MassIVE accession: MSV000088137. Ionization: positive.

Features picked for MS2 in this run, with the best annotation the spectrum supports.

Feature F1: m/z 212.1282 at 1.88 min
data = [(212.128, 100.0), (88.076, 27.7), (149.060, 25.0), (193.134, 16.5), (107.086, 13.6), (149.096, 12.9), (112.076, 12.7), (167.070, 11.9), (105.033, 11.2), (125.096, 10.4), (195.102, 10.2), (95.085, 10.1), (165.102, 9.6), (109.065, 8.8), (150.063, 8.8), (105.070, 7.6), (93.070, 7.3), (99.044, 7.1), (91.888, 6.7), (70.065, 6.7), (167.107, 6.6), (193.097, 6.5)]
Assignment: The ion is C11H18NO3+. Estimated probability 0.98.
Peak formulas, by exact mass: m/z 93.070 C7H9+; m/z 95.085 C7H11+; m/z 99.044 C5H7O2+; m/z 105.033 C7H5O+; m/z 105.070 C8H9+; m/z 107.086 C8H11+; m/z 109.065 C7H9O+; m/z 125.096 C8H13O+ (C3H5NO2 lost); m/z 149.060 C9H9O2+ (C2H9NO lost); m/z 149.096 C10H13O+ (CH5NO2 lost); m/z 167.070 C9H11O3+ (C2H7N lost); m/z 167.107 C10H15O2+ (CH3NO lost); m/z 195.102 C11H15O3+ (NH3 lost); m/z 212.128 C11H18NO3+ precursor

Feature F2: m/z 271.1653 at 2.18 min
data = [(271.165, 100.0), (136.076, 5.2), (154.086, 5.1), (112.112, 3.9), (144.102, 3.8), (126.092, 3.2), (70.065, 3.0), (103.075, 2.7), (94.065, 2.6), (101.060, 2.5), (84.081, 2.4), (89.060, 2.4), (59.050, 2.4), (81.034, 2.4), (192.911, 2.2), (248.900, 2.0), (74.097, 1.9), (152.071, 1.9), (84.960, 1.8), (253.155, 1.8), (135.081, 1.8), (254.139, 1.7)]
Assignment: Tentative composition C13H23N2O4+. Estimated probability 0.61.
Peak formulas, by exact mass: m/z 59.050 C3H7O+; m/z 70.065 C4H8N+; m/z 74.097 C4H12N+; m/z 81.034 C5H5O+; m/z 84.081 C5H10N+; m/z 89.060 C4H9O2+; m/z 94.065 C6H8N+; m/z 101.060 C5H9O2+; m/z 103.075 C5H11O2+; m/z 112.112 C7H14N+; m/z 126.092 C7H12NO+; m/z 135.081 C9H11O+; m/z 136.076 C8H10NO+; m/z 144.102 C7H14NO2+; m/z 152.071 C8H10NO2+; m/z 154.086 C8H12NO2+; m/z 253.155 C13H21N2O3+ (H2O lost); m/z 254.139 C13H20NO4+ (NH3 lost); m/z 271.165 C13H23N2O4+ precursor

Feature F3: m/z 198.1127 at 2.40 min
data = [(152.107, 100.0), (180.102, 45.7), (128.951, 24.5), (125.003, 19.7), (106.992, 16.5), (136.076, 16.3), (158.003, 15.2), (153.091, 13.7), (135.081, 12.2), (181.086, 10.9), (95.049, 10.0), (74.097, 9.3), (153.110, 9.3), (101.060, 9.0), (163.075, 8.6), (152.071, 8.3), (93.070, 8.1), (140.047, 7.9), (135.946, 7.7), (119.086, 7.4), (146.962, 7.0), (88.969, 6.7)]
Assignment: The ion is C10H16NO3+. Estimated probability 0.99.
Peak formulas, by exact mass: m/z 74.097 C4H12N+; m/z 93.070 C7H9+; m/z 95.049 C6H7O+; m/z 101.060 C5H9O2+ (C5H7NO lost); m/z 119.086 C9H11+ (CH5NO3 lost); m/z 135.081 C9H11O+ (CH5NO2 lost); m/z 136.076 C8H10NO+ (C2H6O2 lost); m/z 152.071 C8H10NO2+ (C2H6O lost); m/z 152.107 C9H14NO+ (CH2O2 lost); m/z 153.091 C9H13O2+ (CH3NO lost); m/z 163.075 C10H11O2+ (H2O + NH3 lost); m/z 180.102 C10H14NO2+ (H2O lost); m/z 181.086 C10H13O3+ (NH3 lost)

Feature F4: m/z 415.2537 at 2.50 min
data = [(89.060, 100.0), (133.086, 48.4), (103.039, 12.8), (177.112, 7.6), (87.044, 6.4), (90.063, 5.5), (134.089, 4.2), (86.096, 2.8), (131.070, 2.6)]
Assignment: Level 3: C18H38O10 | [M+H]+ | Nonaethylene glycol or isomer | OCCOCCOCCOCCOCCOCCOCCOCCOCCO.
Peak formulas, by exact mass: m/z 87.044 C4H7O2+; m/z 89.060 C4H9O2+; m/z 131.070 C6H11O3+; m/z 133.086 C6H13O3+; m/z 177.112 C8H17O4+

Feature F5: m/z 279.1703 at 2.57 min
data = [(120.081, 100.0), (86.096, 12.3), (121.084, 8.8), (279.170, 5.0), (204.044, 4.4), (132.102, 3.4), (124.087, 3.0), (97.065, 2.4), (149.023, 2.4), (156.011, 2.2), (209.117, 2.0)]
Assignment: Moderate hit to H-Phe-Leu-OH, CC(C)CC(NC(=O)C(N)Cc1ccccc1)C(=O)O; C15H22N2O3 as [M+H]+. The formula is firmer than the structure. Ambiguous: Phenylalanylisoleucine (CCC(C)C(NC(=O)C(N)Cc1ccccc1)C(=O)O) fits too.
Peak formulas, by exact mass: m/z 86.096 C5H12N+; m/z 120.081 C8H10N+; m/z 132.102 C6H14NO2+; m/z 279.170 C15H23N2O3+ precursor

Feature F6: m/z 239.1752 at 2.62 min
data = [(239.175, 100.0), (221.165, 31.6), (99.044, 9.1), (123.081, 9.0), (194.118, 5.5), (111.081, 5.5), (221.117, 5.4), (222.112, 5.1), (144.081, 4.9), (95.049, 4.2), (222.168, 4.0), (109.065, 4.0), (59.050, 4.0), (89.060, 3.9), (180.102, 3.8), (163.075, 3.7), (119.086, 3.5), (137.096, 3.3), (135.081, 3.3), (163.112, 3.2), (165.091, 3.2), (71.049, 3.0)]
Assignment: C13H23N2O2+; most likely C13H22N2O2 as [M+H]+. No structure assigned. Estimated probability 0.73.
Peak formulas, by exact mass: m/z 59.050 C3H7O+; m/z 71.049 C4H7O+; m/z 95.049 C6H7O+; m/z 99.044 C5H7O2+; m/z 109.065 C7H9O+; m/z 111.081 C7H11O+; m/z 119.086 C9H11+; m/z 123.081 C8H11O+; m/z 135.081 C9H11O+; m/z 137.096 C9H13O+; m/z 144.081 C10H10N+ (C3H13NO2 lost); m/z 163.112 C11H15O+ (C2H8N2O lost); m/z 165.091 C10H13O2+ (C3H10N2 lost); m/z 180.102 C10H14NO2+ (C3H9N lost); m/z 194.118 C11H16NO2+ (C2H7N lost); m/z 221.165 C13H21N2O+ (H2O lost); m/z 239.175 C13H23N2O2+ precursor

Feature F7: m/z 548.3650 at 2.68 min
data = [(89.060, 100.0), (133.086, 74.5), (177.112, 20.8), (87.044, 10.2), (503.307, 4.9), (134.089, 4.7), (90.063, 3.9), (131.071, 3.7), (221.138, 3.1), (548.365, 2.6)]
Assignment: C24H54NO12+; most likely C24H50O12 as [M+NH4]+. No structure assigned. Estimated probability 0.94.
Ranked candidates for C24H50O12 [M+NH4]+: CCOCCOCCOCCOCCOCCOCCOCCOCCOCCOCCOCCO (in silico), p=13%; none of these, p=87%
Peak formulas, by exact mass: m/z 87.044 C4H7O2+; m/z 89.060 C4H9O2+; m/z 133.086 C6H13O3+; m/z 177.112 C8H17O4+; m/z 503.307 C22H47O12+ (C2H7N lost); m/z 548.365 C24H54NO12+ precursor

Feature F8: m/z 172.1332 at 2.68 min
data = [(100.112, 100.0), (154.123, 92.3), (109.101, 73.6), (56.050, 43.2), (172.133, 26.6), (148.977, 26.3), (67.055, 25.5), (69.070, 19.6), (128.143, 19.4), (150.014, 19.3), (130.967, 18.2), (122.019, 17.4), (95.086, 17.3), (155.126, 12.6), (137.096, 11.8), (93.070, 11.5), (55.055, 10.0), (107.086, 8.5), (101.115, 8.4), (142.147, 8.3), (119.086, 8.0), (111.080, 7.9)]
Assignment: The ion is C9H18NO2+. Estimated probability 0.97.
Peak formulas, by exact mass: m/z 55.055 C4H7+; m/z 56.050 C3H6N+; m/z 67.055 C5H7+; m/z 69.070 C5H9+; m/z 93.070 C7H9+ (C2H9NO2 lost); m/z 95.086 C7H11+ (C2H7NO2 lost); m/z 100.112 C6H14N+ (C3H4O2 lost); m/z 107.086 C8H11+ (CH7NO2 lost); m/z 109.101 C8H13+ (CH5NO2 lost); m/z 111.080 C7H11O+ (C2H7NO lost); m/z 119.086 C9H11+ (2 H2O + NH3 lost); m/z 128.143 C8H18N+ (CO2 lost); m/z 137.096 C9H13O+ (H2O + NH3 lost); m/z 154.123 C9H16NO+ (H2O lost); m/z 172.133 C9H18NO2+ precursor
